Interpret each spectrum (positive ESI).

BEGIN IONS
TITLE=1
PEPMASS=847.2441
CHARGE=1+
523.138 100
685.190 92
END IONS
Not annotated. tR 9.0 min.

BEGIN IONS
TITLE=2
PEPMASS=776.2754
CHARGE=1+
205.049 100 C11H9O4+
223.059 48 C11H11O5+
177.054 38 C10H9O3+
121.028 30 C7H5O2+
207.065 28 C11H11O4+
191.069 19 C11H11O3+
385.127 17 C21H21O7+
155.069 17 C8H11O3+
206.056 16 C11H10O4+•
209.080 16 C11H13O4+
163.038 15 C9H7O3+
505.134 14 C27H23NO9+•
315.085 12 C17H15O6+
176.046 11 C10H8O3+•
367.101 11 C17H19O9+
179.070 11 C10H11O3+
343.080 10 C18H15O7+
210.088 10
END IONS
Ion C37H46NO17+, likely [M+NH4]+ of C37H42O17; structure open. tR 9.1 min.

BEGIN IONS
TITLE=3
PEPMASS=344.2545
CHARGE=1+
86.096 100 C5H12N+
185.164 32 C10H21N2O+
158.852 5
118.127 5
END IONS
Composition C17H34N3O4+; not identified further. tR 9.2 min.
Ranked candidates for C17H33N3O4 [M+H]+: Ile-Val-Ile, CCC(C)C(N)C(=O)NC(C(=O)NC(C(=O)O)C(C)CC)C(C)C (6%); Ile-Ile-Val, CCC(C)C(N)C(=O)NC(C(=O)NC(C(=O)O)C(C)C)C(C)CC (5%); Leu-Val-Ile, CCC(C)C(NC(=O)C(NC(=O)C(N)CC(C)C)C(C)C)C(=O)O (5%); none of these (84%)

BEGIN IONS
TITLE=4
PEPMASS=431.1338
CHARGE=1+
269.080 100 C16H13O4+
177.054 12 C10H9O3+
269.133 7
251.125 7
231.223 4
END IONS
Ion C22H23O9+, likely [M+H]+ of C22H22O9; structure open. tR 6.4 min.
Ranked candidates for C22H22O9 [M+H]+: Ononin, COc1ccc(-c2coc3cc(OC4OC(CO)C(O)C(O)C4O)ccc3c2=O)cc1 (30%); COc1ccc2c(=O)c(-c3ccc(OC4OC(CO)C(O)C(O)C4O)cc3)coc2c1 (3%); none of these (67%)

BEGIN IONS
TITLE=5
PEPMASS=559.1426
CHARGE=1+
311.089 100 C16H16NaO5+
515.150 28 C24H28NaO11+ (CO2 lost)
473.140 14 C22H26NaO10+ (C3H2O3 lost)
559.143 10 C25H28NaO13+ (precursor)
257.922 6
535.088 6
150.945 6
194.103 5
118.921 5
311.128 5
END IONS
Ion C25H28NaO13+, likely [M+Na]+ of C25H28O13; structure open. tR 9.8 min.

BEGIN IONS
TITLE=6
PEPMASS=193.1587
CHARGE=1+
91.054 100 C7H7+
133.100 59 C10H13+ (C3H8O lost)
105.069 51 C8H9+ (C5H12O lost)
109.101 44 C8H13+ (C5H8O lost)
107.085 41 C8H11+ (C5H10O lost)
119.085 40 C9H11+ (C4H10O lost)
95.085 35 C7H11+ (C6H10O lost)
135.116 33 C10H15+ (C3H6O lost)
123.080 30 C8H11O+ (C5H10 lost)
81.069 21 C6H9+
137.095 16 C9H13O+ (C4H8 lost)
93.069 14 C7H9+
121.100 13 C9H13+ (C4H8O lost)
133.064 13
109.064 11 C7H9O+ (C6H12 lost)
149.132 10 C11H17+ (C2H4O lost)
175.147 10 C13H19+ (H2O lost)
147.116 9 C11H15+ (C2H6O lost)
END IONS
Level 3: related to the [M+H-2H2O]+ ion of Dihydrojasmonic Acid, CCCCCC1C(=O)CCC1CC(=O)O, with +CH4 (+16.0313 Da). 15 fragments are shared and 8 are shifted. That gives C13H21O+. The formula is firmer than the structure. tR 9.0 min.

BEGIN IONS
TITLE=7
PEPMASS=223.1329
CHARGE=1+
133.100 100 C10H13+ (C3H6O3 lost)
105.069 30 C8H9+
91.054 11 C7H7+
159.116 9 C12H15+ (CH2O2 + H2O lost)
149.059 8 C9H9O2+ (C4H10O lost)
131.085 8 C10H11+ (C3H8O3 lost)
145.100 6 C11H13+ (C2H6O3 lost)
187.111 5 C13H15O+ (2 H2O lost)
END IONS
Composition C13H19O3+; not identified further. tR 9.1 min.

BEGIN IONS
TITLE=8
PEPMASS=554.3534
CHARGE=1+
88.075 100 C4H10NO+
392.300 82 C20H42NO6+
374.290 68 C20H40NO5+
356.279 30 C20H38NO4+
338.269 9
279.275 6
282.242 5 C17H32NO2+
279.798 5
END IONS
Composition C26H52NO11+; not identified further. tR 8.4 min.

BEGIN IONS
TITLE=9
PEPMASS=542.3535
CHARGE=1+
380.300 100 C19H42NO6+
362.290 78 C19H40NO5+
344.279 59 C19H38NO4+
326.268 24
542.353 16 C25H52NO11+ (precursor)
524.342 5
END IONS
Ion C25H52NO11+, likely [M+H]+ of C25H51NO11; structure open. tR 8.0 min.

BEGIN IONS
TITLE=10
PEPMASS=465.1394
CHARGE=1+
121.028 100 C7H5O2+
285.075 18 C16H13O5+
END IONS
Composition C22H25O11+; not identified further. tR 9.2 min.

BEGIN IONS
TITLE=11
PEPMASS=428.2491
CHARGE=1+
115.038 100 C5H7O3+
97.028 77 C5H5O2+
85.028 74 C4H5O2+
133.049 55 C5H9O4+
87.043 55 C4H7O2+
145.049 39 C6H9O4+
127.038 37 C6H7O3+
150.076 7 C5H12NO4+
91.039 6 C3H7O3+
308.293 6
81.033 6 C5H5O+
130.856 6
99.044 5 C5H7O2+
END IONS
Ion C18H38NO10+, likely [M+NH4]+ of C18H34O10; structure open. Likely class: Fatty Acyls. tR 9.8 min.

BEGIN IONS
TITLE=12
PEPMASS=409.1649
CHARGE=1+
391.153 100 C24H23O5+ (H2O lost)
267.064 71 C16H11O4+
409.164 51 C24H25O6+ (precursor)
271.132 13 C17H19O3+
373.143 10 C24H21O4+ (2 H2O lost)
255.063 9 C15H11O4+
188.070 5
363.156 5
279.065 4 C17H11O4+
END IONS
Composition C24H25O6+; not identified further. tR 9.6 min.

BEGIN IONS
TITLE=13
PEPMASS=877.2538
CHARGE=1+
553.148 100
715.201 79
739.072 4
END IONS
No confident match or formula. tR 9.0 min.

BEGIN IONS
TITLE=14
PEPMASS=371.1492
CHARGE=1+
167.070 100 C9H11O3+
187.075 28 C12H11O2+
175.075 27 C11H11O2+
281.117 22 C18H17O3+ (C3H6O3 lost)
249.091 14 C17H13O2+
107.049 12 C7H7O+
261.091 12 C18H13O2+
199.075 11 C13H11O2+
221.095 10 C16H13O+
161.059 10 C10H9O2+
233.096 9 C17H13O+
277.086 8 C18H13O3+ (C3H10O3 lost)
159.080 8 C11H11O+
309.112 7 C19H17O4+ (C2H6O2 lost)
289.085 7 C19H13O3+ (C2H10O3 lost)
129.070 7 C10H9+
307.096 6
293.117 6 C19H17O3+ (C2H6O3 lost)
END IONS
Best ion formula, uncertain: C21H23O6+. tR 9.4 min.

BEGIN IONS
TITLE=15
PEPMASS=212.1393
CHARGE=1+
212.139 100 C10H18N3O2+ (precursor)
142.086 91 C7H12NO2+ (C3H6N2 lost)
98.060 41 C5H8NO+
114.102 40 C5H12N3+ (C5H6O2 lost)
169.097 23 C8H13N2O2+ (C2H5N lost)
194.129 14 C10H16N3O+ (H2O lost)
124.075 14 C7H10NO+ (C3H8N2O lost)
125.094 10
138.102 8 C7H12N3+ (C3H6O2 lost)
END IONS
Composition C10H18N3O2+; not identified further. tR 1.8 min.

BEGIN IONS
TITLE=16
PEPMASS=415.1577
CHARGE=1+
371.167 100 C16H28NaO8+ (CO2 lost)
329.156 42 C14H26NaO7+ (C3H2O3 lost)
167.070 17 C9H11O3+
415.153 15 C17H28NaO10+ (precursor)
107.049 6 C7H7O+
217.905 6
292.819 5
315.754 5
END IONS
Ion C17H28NaO10+, likely [M+Na]+ of C17H28O10; structure open. tR 9.4 min.

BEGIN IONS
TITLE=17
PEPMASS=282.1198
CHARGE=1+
150.077 100 C6H8N5+
211.134 5
END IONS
Composition C11H16N5O4+; not identified further. tR 3.2 min.

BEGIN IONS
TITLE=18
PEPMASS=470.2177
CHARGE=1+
409.164 100 C24H25O6+ (C2H7NO lost)
391.153 58 C24H23O5+ (C2H9NO2 lost)
267.064 18 C16H11O4+
271.132 10 C17H19O3+
391.208 5
END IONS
Formula C26H31NO7 ([M+H]+), rings plus double bonds: 12. No structure assigned. tR 9.6 min.

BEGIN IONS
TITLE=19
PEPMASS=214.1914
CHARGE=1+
137.132 100 C10H17+ (CH7N3O lost)
95.085 99 C7H11+
196.180 94 C11H22N3+ (H2O lost)
81.069 70 C6H9+
109.101 10 C8H13+
179.154 6 C11H19N2+ (H2O + NH3 lost)
214.191 5 C11H24N3O+ (precursor)
END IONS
Ion C11H24N3O+, likely [M+H]+ of C11H23N3O; structure open. tR 9.6 min.
Ranked candidates for C11H23N3O [M+H]+: CCCCC(O)CC=CCCNC(=N)N (in silico) (8%); NC(N)=NCCCC(O)C1CCCCC1 (in silico) (3%); none of these (89%)

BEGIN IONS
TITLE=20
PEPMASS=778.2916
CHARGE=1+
207.065 100 C11H11O4+
175.039 15 C10H7O3+
205.048 9 C11H9O4+
177.055 8 C10H9O3+
254.877 7
80.873 6
580.746 6
521.144 6
179.166 5
END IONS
Ion C37H48NO17+, likely [M+NH4]+ of C37H44O17; structure open. tR 9.1 min.

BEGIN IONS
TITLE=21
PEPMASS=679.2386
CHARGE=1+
177.054 100 C10H9O3+
137.059 25 C8H9O2+
145.028 24 C9H5O2+
175.074 11 C11H11O2+
311.128 9
323.127 9 C20H19O4+
251.107 9
279.098 8
291.101 6
542.726 6
200.173 6
247.199 6
111.013 6
109.851 5
END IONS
Composition C36H39O13+; not identified further. tR 9.5 min.

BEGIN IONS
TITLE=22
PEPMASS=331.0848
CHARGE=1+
181.049 100 C9H9O4+
199.042 87 C9H11O3S+
241.052 73 C11H13O4S+ (C3H6O3 lost)
185.026 71 C8H9O3S+
209.080 35 C11H13O4+
103.021 24 C4H7OS+
184.018 22 C8H8O3S+•
177.054 18 C10H9O3+
123.043 15 C7H7O2+
105.000 12 C3H5O2S+
149.026 12 C5H9O3S+
155.070 11 C8H11O3+
153.054 11 C8H9O3+
89.005 10 C3H5OS+
131.015 9 C5H7O2S+
169.049 9 C8H9O4+
140.046 8
139.038 8 C7H7O3+
END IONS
Ion C14H19O7S+, likely [M+H]+ of C14H18O7S; structure open. Likely class: Organooxygen compounds. tR 8.6 min.
Ranked candidates for C14H18O7S [M+H]+: COc1cc(C(=O)CCSCC(O)C(=O)O)cc(OC)c1O (in silico) (15%); none of these (85%)

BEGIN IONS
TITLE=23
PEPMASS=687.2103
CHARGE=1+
355.100 100 C16H19O9+
192.038 10 C8H9NaO4+•
193.046 7 C8H10NaO4+
355.150 5 C19H24NaO5+
END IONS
Composition C28H40NaO18+; not identified further. Likely class: Organooxygen compounds. tR 3.9 min.

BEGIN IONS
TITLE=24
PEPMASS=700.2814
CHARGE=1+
311.127 100 C19H19O4+
137.059 88 C8H9O2+
279.101 75 C18H15O3+
251.107 48 C17H15O2+
175.075 36 C11H11O2+
323.128 30 C23H17NO+•
161.059 27 C10H9O2+
187.075 24 C12H11O2+
291.102 17
199.075 12 C13H11O2+
247.074 9 C17H11O2+
482.981 7
546.260 6
END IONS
Composition C32H46NO16+; not identified further. Likely class: 2-arylbenzofuran flavonoids. tR 8.2 min.

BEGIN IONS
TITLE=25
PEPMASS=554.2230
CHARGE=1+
233.080 100 C13H13O4+
189.090 24 C12H13O2+
215.070 12 C13H11O3+
187.074 7 C12H11O2+
174.067 6
203.069 4 C12H11O3+
END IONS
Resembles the [M+NH4]+ spectrum of Isolariciresinol 9'-O-glucoside (COc1cc(C2c3cc(O)c(OC)cc3CC(CO)C2COC2OC(CO)C(O)C(O)C2O)ccc1O, m/z 540.2439); the precursor differs by +O -H2. (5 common, 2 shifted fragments) Likely C26H32O12, observed as [M+NH4]+. Most simply CH2 oxidized to a carbonyl, position undetermined. The link is tentative. tR 9.2 min.

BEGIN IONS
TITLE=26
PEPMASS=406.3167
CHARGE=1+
102.091 100 C5H12NO+
294.242 11 C18H32NO2+
370.296 10
312.252 9 C18H34NO3+ (C3H10O3 lost)
406.315 9 C21H44NO6+ (precursor)
388.304 9 C21H42NO5+ (H2O lost)
276.231 8 C18H30NO+
100.075 7 C5H10NO+
322.274 6
352.285 6
334.276 5
282.240 5
81.069 5 C6H9+
121.100 4
END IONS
Ion C21H44NO6+, likely [M+H]+ of C21H43NO6; structure open. Likely class: Fatty Acyls. tR 9.1 min.

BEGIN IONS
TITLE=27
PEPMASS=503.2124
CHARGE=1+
219.137 100 C14H19O2+
165.090 45 C10H13O2+
177.090 36 C11H13O2+
247.132 17 C15H19O3+
243.137 10 C16H19O2+
163.074 10 C10H11O2+
123.044 9 C7H7O2+
187.074 8 C12H11O2+
137.059 7 C8H9O2+
189.090 7 C12H13O2+
175.075 6 C11H11O2+
127.038 6 C6H7O3+
265.142 6 C15H21O4+
85.028 5 C4H5O2+
164.082 5
231.101 5 C14H15O3+
191.107 5 C12H15O2+
201.090 4 C13H13O2+
END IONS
Best ion formula, uncertain: C23H35O12+. tR 9.7 min.

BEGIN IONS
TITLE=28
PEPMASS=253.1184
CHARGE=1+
120.080 100 C8H10N+
166.086 14 C9H12NO2+ (C3H5NO2 lost)
80.993 5
136.831 4
124.081 4
194.878 4
END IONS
Ion C12H17N2O4+, likely [M+H]+ of C12H16N2O4; structure open. Likely class: Carboxylic acids and derivatives. tR 5.2 min.
Ranked candidates for C12H16N2O4 [M+H]+: Ser-phe, NC(CO)C(=O)NC(Cc1ccccc1)C(=O)O (26%); H-Phe-Ser-OH, NC(Cc1ccccc1)C(=O)NC(CO)C(=O)O (5%); none of these (69%)

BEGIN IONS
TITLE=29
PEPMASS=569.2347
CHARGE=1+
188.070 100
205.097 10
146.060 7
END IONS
Unassigned. tR 5.7 min.

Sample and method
Organism: Sorghum bicolor
Acquired on: Orbitrap Fusion
Preparation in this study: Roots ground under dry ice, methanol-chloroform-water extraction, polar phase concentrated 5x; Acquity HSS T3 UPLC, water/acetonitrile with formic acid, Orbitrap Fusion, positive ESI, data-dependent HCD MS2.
Run details: method: HSS T3 reversed-phase LC, positive ESI, Orbitrap Fusion; strain: accession PI56; material: root
Dataset: Sorghum Root Metabolomics
Keywords: Sorghum, root, plant
Repository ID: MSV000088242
